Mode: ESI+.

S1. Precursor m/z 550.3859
60.081=15.9 = C3H10N+
71.073=5.8
86.096=54.4 = C5H12N+
104.107=99.6 = C5H14NO+
125.000=29.0 = C2H6O4P+
184.073=100.0 = C5H15NO4P+
532.374=8.9 = C28H55NO6P+ (loss of H2O)
550.386=39.7 = C28H57NO7P+ (precursor)
Call: Lipid: LPC 20:1 (C28H56NO7P, [M+H]+). tR 497 s.

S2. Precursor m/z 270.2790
51.073=4.1
57.070=40.5 = C4H9+
58.035=4.1
61.064=4.6 = C3H9O+
71.086=41.0 = C5H11+
141.869=4.5
158.154=25.6 = C9H20NO+
259.758=4.3
270.279=100.0 = C17H36NO+ (precursor)
Call: Likely formula C17H35NO ([M+H]+, ion C17H36NO+). (p = 0.96). tR 518 s.
Structure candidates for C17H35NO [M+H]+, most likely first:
  N,N-bis(2-ethylhexyl)formamide, CCCCC(CC)CN(C=O)CC(CC)CCCC: 28%
  N,N-dioctylformamide, CCCCCCCCN(C=O)CCCCCCCC: 6%
  N-octylnonanamide, CCCCCCCCNC(=O)CCCCCCCC: 4%
  none of these: 62%

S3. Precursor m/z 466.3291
55.054=10.7 = C4H7+
56.050=8.0 = C3H6N+
57.070=8.5 = C4H9+
58.065=12.0 = C3H8N+
67.054=5.6 = C5H7+
69.070=13.4 = C5H9+
81.070=6.5 = C6H9+
84.081=27.6 = C5H10N+
98.984=13.9 = H4O4P+
155.010=15.6 = C3H8O5P+
230.160=5.0
294.285=8.3
294.315=100.0 = C20H40N+
312.326=62.1 = C20H42NO+
370.304=4.7
392.292=5.8 = C20H43NO4P+ (loss of C3H6O2)
448.318=41.4 = C23H47NO5P+ (loss of H2O)
466.328=80.0 = C23H49NO6P+ (precursor)
Call: Likely formula C23H48NO6P ([M+H]+, ion C23H49NO6P+). (p = 0.96). tR 503 s.

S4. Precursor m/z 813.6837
60.081=8.6 = C3H10N+
86.096=36.0 = C5H12N+
98.984=3.6
104.107=4.2 = C5H14NO+
125.000=25.0 = C2H6O4P+
184.073=100.0 = C5H15NO4P+
496.750=3.3
790.980=3.3
Call: [M+H]+ of SM 42:2;O2, C47H93N2O6P (rule-based lipid annotation). Sum composition; the individual chains are not resolved. tR 502 s.

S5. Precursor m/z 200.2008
57.070=8.6 = C4H9+
63.002=5.4
67.928=7.3
74.096=13.7 = C4H12N+
85.099=6.9
88.075=8.3 = C4H10NO+
130.159=15.7 = C8H20N+ (loss of C4H6O)
198.203=7.1
200.201=100.0 = C12H26NO+ (precursor)
Call: Likely formula C12H25NO ([M+H]+, ion C12H26NO+). (p = 0.98). tR 502 s.
Structure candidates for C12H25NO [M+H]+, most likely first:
  N,N-dibutylbutanamide, CCCCN(CCCC)C(=O)CCC: 17%
  none of these: 83%

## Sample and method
Organism or sample type: Homo sapiens
Mass spectrometer: Q Exactive
Clinical group: cystic fibrosis
Treatment: before Trikafta
Dataset: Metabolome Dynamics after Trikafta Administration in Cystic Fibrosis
